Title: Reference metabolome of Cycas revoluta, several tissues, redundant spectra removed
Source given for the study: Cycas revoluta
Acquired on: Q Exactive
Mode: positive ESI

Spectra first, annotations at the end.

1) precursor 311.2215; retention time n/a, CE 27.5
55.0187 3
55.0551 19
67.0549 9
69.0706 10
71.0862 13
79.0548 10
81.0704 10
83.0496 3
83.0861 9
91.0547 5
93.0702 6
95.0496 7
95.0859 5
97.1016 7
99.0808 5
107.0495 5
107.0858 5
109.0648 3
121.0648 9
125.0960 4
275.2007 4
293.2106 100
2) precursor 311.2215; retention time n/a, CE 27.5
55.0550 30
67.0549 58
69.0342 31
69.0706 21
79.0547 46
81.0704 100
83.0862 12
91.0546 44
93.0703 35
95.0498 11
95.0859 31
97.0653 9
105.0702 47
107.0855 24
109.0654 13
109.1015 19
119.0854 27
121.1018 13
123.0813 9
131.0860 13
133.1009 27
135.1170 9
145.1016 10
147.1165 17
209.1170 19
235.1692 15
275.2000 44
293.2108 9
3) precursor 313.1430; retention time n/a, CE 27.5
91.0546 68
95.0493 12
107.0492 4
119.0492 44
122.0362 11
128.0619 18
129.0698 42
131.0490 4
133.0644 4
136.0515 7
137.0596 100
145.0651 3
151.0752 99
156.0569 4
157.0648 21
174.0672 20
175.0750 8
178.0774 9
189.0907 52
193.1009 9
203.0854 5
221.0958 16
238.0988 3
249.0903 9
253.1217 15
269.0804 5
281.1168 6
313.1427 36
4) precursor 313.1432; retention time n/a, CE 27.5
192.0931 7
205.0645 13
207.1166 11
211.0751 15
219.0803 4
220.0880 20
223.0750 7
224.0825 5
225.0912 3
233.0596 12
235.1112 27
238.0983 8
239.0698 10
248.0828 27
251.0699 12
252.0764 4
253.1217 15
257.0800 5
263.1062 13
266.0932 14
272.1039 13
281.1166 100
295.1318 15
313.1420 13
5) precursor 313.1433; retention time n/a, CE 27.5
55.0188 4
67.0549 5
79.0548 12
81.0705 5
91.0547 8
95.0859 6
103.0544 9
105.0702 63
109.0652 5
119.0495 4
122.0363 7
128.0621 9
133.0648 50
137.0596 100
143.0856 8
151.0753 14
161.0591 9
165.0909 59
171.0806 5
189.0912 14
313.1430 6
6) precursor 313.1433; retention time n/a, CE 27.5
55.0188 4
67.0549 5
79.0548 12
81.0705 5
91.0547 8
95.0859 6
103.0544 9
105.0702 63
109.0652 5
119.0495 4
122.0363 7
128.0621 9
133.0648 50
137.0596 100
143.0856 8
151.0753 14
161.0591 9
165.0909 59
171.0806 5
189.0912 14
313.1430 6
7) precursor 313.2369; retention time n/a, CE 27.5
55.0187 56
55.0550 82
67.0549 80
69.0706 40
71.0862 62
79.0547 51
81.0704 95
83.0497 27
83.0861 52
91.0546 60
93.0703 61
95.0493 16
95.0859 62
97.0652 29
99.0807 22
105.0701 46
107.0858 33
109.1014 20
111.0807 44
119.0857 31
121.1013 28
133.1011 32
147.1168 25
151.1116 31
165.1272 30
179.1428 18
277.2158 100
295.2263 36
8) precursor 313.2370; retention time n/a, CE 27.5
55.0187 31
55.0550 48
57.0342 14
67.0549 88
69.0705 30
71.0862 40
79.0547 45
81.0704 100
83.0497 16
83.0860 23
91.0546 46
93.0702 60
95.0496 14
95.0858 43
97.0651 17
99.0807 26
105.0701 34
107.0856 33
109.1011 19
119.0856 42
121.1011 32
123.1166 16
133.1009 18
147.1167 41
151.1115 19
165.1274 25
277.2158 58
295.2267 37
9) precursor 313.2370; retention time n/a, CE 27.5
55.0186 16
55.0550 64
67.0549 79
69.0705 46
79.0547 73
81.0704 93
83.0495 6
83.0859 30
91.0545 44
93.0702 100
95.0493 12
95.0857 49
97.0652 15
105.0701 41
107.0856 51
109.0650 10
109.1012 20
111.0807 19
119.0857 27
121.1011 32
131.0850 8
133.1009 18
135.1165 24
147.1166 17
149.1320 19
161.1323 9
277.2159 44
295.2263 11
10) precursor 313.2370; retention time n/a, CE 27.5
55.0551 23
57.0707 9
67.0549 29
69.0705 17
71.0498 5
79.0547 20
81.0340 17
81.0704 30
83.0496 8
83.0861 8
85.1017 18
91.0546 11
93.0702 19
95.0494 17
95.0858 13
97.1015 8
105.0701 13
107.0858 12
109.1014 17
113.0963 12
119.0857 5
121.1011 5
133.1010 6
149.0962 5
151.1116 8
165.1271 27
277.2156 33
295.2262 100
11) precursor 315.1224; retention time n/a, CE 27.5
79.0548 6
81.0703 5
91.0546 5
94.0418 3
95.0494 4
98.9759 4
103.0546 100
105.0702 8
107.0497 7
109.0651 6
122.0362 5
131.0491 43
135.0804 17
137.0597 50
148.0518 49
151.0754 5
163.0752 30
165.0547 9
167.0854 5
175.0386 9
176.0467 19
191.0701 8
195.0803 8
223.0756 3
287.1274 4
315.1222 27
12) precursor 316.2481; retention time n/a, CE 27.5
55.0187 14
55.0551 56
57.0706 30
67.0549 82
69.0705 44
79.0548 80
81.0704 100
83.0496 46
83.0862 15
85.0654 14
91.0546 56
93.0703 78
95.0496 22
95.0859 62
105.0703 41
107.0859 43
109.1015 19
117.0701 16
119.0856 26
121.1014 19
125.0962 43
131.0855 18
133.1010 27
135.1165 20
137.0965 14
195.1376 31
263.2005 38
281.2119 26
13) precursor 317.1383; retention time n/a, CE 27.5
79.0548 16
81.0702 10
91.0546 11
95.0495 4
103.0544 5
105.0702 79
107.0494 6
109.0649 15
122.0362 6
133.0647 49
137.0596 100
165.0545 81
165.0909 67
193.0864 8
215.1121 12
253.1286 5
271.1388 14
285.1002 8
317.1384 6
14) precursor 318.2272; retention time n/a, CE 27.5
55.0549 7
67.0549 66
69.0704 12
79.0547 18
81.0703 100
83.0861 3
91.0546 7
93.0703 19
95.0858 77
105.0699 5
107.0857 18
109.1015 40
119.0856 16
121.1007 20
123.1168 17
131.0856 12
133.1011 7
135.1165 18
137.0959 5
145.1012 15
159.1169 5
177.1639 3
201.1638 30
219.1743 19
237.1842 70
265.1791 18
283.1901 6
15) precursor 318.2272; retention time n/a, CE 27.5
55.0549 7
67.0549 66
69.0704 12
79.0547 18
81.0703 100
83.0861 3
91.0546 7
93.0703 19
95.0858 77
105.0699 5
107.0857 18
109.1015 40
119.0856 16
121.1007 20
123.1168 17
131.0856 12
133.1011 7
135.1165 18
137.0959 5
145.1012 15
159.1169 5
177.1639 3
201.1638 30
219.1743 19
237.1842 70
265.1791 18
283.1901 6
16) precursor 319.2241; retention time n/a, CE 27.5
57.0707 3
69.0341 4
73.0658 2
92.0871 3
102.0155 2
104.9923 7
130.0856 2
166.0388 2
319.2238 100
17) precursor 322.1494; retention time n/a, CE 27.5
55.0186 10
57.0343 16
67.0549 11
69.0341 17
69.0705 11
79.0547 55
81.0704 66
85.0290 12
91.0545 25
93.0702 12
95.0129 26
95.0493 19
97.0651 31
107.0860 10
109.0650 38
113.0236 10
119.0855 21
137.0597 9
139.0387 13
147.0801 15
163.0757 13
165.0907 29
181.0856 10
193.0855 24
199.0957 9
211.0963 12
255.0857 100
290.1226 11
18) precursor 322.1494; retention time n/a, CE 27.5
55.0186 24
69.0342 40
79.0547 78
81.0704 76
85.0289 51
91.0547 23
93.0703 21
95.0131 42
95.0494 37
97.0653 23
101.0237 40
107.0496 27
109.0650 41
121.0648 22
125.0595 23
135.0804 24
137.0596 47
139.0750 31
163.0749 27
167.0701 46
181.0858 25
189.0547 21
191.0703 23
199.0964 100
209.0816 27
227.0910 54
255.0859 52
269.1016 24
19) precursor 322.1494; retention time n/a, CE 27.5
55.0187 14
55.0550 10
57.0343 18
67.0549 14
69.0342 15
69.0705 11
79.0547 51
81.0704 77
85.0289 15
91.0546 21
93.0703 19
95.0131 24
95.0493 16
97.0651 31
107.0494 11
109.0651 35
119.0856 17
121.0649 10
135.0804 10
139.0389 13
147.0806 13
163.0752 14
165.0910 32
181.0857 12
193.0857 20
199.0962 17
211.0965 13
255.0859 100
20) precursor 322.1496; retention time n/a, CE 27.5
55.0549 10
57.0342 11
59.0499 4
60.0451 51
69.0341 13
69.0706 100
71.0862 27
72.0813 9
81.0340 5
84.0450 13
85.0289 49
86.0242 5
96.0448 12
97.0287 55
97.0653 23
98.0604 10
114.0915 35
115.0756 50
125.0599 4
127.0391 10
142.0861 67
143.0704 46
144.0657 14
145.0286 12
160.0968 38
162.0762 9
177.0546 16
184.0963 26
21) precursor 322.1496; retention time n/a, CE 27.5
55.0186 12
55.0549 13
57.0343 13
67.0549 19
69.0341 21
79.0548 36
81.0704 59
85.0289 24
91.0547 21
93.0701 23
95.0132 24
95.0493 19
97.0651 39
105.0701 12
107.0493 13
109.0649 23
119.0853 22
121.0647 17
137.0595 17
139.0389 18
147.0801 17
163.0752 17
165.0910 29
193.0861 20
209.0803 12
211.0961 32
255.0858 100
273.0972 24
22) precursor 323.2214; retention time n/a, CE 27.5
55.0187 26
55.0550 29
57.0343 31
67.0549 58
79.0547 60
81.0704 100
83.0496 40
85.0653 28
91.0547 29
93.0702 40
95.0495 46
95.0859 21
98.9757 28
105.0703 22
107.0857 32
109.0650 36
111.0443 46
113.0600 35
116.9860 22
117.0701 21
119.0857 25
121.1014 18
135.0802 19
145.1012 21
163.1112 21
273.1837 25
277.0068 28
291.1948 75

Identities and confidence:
1 (311.2215): Assigned ions: 293.2106 C18H29O3+, 71.0862 C5H11+, 69.0706 C5H9+, 55.0551 C4H7+. The ion is C18H31O4+. Confidence 1.00.
2 (311.2215): Fragments: 105.0702 C8H9+, 81.0704 C6H9+, 67.0549 C5H7+. The ion is C18H31O4+. Confidence 1.00.
3 (313.1430): Fragment formulas: 189.0907 C12H13O2+, 151.0752 C9H11O2+, 137.0596 C8H9O2+, 129.0698 C10H9+, 119.0492 C8H7O+, 91.0546 C7H7+. The ion is C19H21O4+. Confidence 1.00.
4 (313.1432): The ion is C19H21O4+.
5 (313.1433): The ion is C19H21O4+.
6 (313.1433): Peaks explained: 165.0909 C10H13O2+, 137.0596 C8H9O2+, 133.0648 C9H9O+, 105.0702 C8H9+. The ion is C19H21O4+. Confidence 0.99.
7 (313.2369): The ion is C18H33O4+.
8 (313.2370): Assigned ions: 277.2158 C18H29O2+, 93.0702 C7H9+, 81.0704 C6H9+, 67.0549 C5H7+. The ion is C18H33O4+. Confidence 1.00.
Possible structures for C18H32O4 [M+H]+ (probability): CCCCCC(=O)CCCC(=O)CCCCCCCC(=O)O (in silico) 8% | something else 92%
9 (313.2370): The ion is C18H33O4+.
10 (313.2370): Fragment formulas: 295.2262 C18H31O3+, 277.2156 C18H29O2+, 81.0704 C6H9+. The ion is C18H33O4+. Confidence 1.00.
11 (315.1224): Ion C18H19O5+, likely [M+H]+ of C18H18O5; structure open.
12 (316.2481): Ion C17H34NO4+, likely [M+NH4]+ of C17H30O4; structure open.
13 (317.1383): Assigned ions: 165.0909 C10H13O2+, 165.0545 C9H9O3+, 137.0596 C8H9O2+, 105.0702 C8H9+. The ion is C18H21O5+. Confidence 1.00.
14 (318.2272): Main product ions: 237.1842 C15H25O2+, 95.0858 C7H11+, 81.0703 C6H9+, 67.0549 C5H7+. Ion C16H32NO5+, likely [M+NH4]+ of C16H28O5; structure open. Confidence 0.94.
15 (318.2272): Fragment formulas: 237.1842 C15H25O2+, 95.0858 C7H11+, 81.0703 C6H9+, 67.0549 C5H7+. Ion C16H32NO5+, likely [M+NH4]+ of C16H28O5; structure open. Confidence 0.94.
16 (319.2241): No annotation.
17 (322.1494): Ion C13H24NO8+, likely [M+NH4]+ of C13H20O8; structure open.
18 (322.1494): The ion is C13H24NO8+.
19 (322.1494): Ion C13H24NO8+, likely [M+NH4]+ of C13H20O8; structure open.
20 (322.1496): Assigned ions: 142.0861 C7H12NO2+, 115.0756 C6H11O2+, 97.0287 C5H5O2+, 85.0289 C4H5O2+, 69.0706 C5H9+, 60.0451 C2H6NO+. The ion is C13H24NO8+. Confidence 1.00.
21 (322.1496): Ion C13H24NO8+, likely [M+NH4]+ of C13H20O8; structure open.
22 (323.2214): The ion is C19H31O4+.
